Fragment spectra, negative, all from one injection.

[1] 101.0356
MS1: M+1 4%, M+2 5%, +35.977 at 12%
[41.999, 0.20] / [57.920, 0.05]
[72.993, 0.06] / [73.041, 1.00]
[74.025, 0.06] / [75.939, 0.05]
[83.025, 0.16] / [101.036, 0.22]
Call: Composition C3H5N2O2-; not identified further. Class: Carboxylic acids and derivatives. (p = 1.00). RT 2.5 min. CE 30.
Peak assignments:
- 41.999 CNO- (loss of C2H5NO)
- 73.041 C2H5N2O- (loss of CO)
- 74.025 C2H4NO2- (loss of HCN)
- 83.025 C3H3N2O- (loss of H2O)
- 101.036 precursor

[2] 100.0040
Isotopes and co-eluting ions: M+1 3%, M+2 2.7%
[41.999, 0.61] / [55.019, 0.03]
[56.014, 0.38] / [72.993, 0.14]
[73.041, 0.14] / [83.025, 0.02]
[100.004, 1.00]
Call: C3H2NO3-; most likely C3H3NO3 as [M-H]-. No structure assigned. (p = 0.97). RT 3.0 min. CE 30.
Peak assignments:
- 41.999 CNO- (loss of C2H2O2)
- 56.014 C2H2NO- (loss of CO2)
- 72.993 C2HO3- (loss of HCN)
- 100.004 precursor
Chance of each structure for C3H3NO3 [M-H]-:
- 4-hydroxy-2H-1,2-oxazol-5-one, O=c1o[nH]cc1O 10%
- 2,4-Oxazolidinedione, O=C1COC(=O)N1 7%
- 1,3-oxazolidine-2,5-dione, O=C1CNC(=O)O1 5%
- O=c1cc(O)[nH]o1 (in silico) 4%
- none of these 74%

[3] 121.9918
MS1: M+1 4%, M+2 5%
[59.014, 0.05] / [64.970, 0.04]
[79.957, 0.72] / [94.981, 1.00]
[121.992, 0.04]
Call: C2H4NO3S-; most likely C2H5NO3S as [M-H]-. No structure assigned. (p = 0.95). RT 2.8 min. CE 30.
Peak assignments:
- 59.014 C2H3O2- (loss of HNOS)
- 94.981 CH3O3S- (loss of HCN)
- 121.992 precursor
Chance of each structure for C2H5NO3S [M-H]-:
- (methylideneamino) methanesulfonate, C=NOS(C)(=O)=O 10%
- CS(=O)(=O)OC=N (in silico) 3%
- none of these 87%

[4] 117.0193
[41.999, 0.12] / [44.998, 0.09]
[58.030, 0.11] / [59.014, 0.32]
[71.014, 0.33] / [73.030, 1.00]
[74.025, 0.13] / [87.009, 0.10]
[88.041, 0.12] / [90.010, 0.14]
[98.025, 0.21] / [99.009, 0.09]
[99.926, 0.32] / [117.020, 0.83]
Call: Composition C4H5O4-; not identified further. (p = 1.00). RT 2.7 min. CE 30.
Peak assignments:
- 44.998 CHO2- (loss of C3H4O2)
- 59.014 C2H3O2- (loss of C2H2O2)
- 71.014 C3H3O2- (loss of CH2O2)
- 73.030 C3H5O2- (loss of CO2)
- 87.009 C3H3O3- (loss of CH2O)
- 99.009 C4H3O3- (loss of H2O)
- 117.020 precursor

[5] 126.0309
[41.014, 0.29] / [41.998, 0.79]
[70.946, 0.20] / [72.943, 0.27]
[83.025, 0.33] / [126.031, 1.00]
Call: Composition C4H4N3O2-; not identified further. (p = 0.98). RT 3.2 min. CE 30.
Peak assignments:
- 41.998 CNO- (loss of C3H4N2O)
- 83.025 C3H3N2O- (loss of HNCO)
- 126.031 precursor

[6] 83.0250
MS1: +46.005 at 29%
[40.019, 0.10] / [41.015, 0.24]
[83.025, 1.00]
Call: C3H3N2O-; most likely C3H4N2O as [M-H]-. No structure assigned. (p = 0.97). RT 3.0 min. CE 30.
Peak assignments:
- 40.019 C2H2N- (loss of HNCO)
- 83.025 precursor
Chance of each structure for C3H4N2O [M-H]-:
- N-cyanoacetamide, CC(=O)NC#N 10%
- Cyanoacetamide, N#CCC(N)=O 3%
- none of these 87%

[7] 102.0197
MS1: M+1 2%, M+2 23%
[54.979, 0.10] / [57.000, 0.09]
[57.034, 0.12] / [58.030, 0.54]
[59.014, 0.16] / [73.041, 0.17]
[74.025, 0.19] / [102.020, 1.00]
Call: C3H4NO3-; most likely C3H5NO3 as [M-H]-. No structure assigned. (p = 0.95). RT 3.3 min. CE 30.
Peak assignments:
- 58.030 C2H4NO- (loss of CO2)
- 59.014 C2H3O2- (loss of HNCO)
- 74.025 C2H4NO2- (loss of CO)
- 102.020 precursor
Chance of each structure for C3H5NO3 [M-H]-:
- 3-amino-2-oxopropanoic acid, NCC(=O)C(=O)O (in silico) 8%
- 3-amino-3-oxopropanoic acid, NC(=O)CC(=O)O 5%
- N-formylglycine, O=CNCC(=O)O 3%
- pyruvic oxime, CC(=NO)C(=O)O 3%
- CNC(=O)C(=O)O 3%
- none of these 78%

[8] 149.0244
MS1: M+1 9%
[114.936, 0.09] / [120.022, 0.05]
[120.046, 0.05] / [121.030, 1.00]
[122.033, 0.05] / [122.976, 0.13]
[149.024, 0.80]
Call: Composition C8H5O3-; not identified further. (p = 1.00). RT 2.7 min. CE 30.
Peak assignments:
- 121.030 C7H5O2- (loss of CO)
- 149.024 precursor

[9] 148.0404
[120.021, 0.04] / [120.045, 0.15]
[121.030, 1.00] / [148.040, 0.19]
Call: C8H6NO2-; most likely C8H7NO2 as [M-H]-. No structure assigned. (p = 0.95). RT 2.8 min. CE 30.
Peak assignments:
- 120.045 C7H6NO- (loss of CO)
- 121.030 C7H5O2- (loss of HCN)
- 148.040 precursor
Chance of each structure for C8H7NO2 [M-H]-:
- 2-hydroxyimino-1-phenylethanone, O=C(C=NO)c1ccccc1 12%
- none of these 88%

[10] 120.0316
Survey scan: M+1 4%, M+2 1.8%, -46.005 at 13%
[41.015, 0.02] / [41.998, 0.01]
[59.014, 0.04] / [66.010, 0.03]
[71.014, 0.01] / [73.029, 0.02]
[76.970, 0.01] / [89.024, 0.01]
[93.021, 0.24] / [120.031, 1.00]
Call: Composition C4H2N5-; not identified further. (p = 1.00). RT 3.5 min. CE 30.

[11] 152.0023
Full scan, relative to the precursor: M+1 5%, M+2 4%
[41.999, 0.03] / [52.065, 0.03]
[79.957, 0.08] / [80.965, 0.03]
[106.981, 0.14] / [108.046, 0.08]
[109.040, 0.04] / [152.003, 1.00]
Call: C3H6NO4S-; most likely C3H7NO4S as [M-H]-. No structure assigned. Class: Organic sulfonic acids and derivatives. (p = 0.93). RT 3.5 min. CE 30.
Peak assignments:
- 41.999 CNO- (loss of C2H6O3S)
- 80.965 HO3S- (loss of C3H5NO)
- 106.981 C2H3O3S- (loss of CH3NO)
- 152.003 precursor
Chance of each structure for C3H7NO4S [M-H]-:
- 2-formamidoethanesulfonic acid, O=CNCCS(=O)(=O)O (in silico) 19%
- none of these 81%

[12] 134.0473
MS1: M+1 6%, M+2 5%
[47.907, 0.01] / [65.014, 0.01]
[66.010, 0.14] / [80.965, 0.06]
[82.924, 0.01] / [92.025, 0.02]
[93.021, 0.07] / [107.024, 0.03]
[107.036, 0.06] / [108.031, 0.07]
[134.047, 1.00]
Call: C5H4N5-; most likely C5H5N5 as [M-H]-. No structure assigned. (p = 0.98). RT 2.5 min. CE 30.
Peak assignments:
- 65.014 C3HN2- (loss of C2H3N3)
- 92.025 C4H2N3- (loss of CH2N2)
- 107.036 C4H3N4- (loss of HCN)
- 134.047 precursor

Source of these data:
Instrument: Thermo Orbitrap Exploris 120
Preparation in this study: Cells scraped in cold 80% methanol, sonicated, dried under nitrogen, reconstituted; HILIC (BEH Amide) negative-mode Orbitrap Exploris 120, m/z 70-1050, MS2 HCD; pooled QC injected every 10 runs.
Study design: Untargeted metabolomics of wild-type and CRISPR TIGAR-knockout HT-29 Cl.16E goblet-like colon cells grown in bicarbonate-free DMEM with dialyzed serum. The design compares knockout with wild type, three biological replicates each, to see effects on the pentose phosphate pathway.
Run type: pooled QC
This injection: material: Tumor cells; chromatography: HILIC; ACQUITY UPLC BEH Amide (150 x 2.1 mm, 1.7 μm)
Project: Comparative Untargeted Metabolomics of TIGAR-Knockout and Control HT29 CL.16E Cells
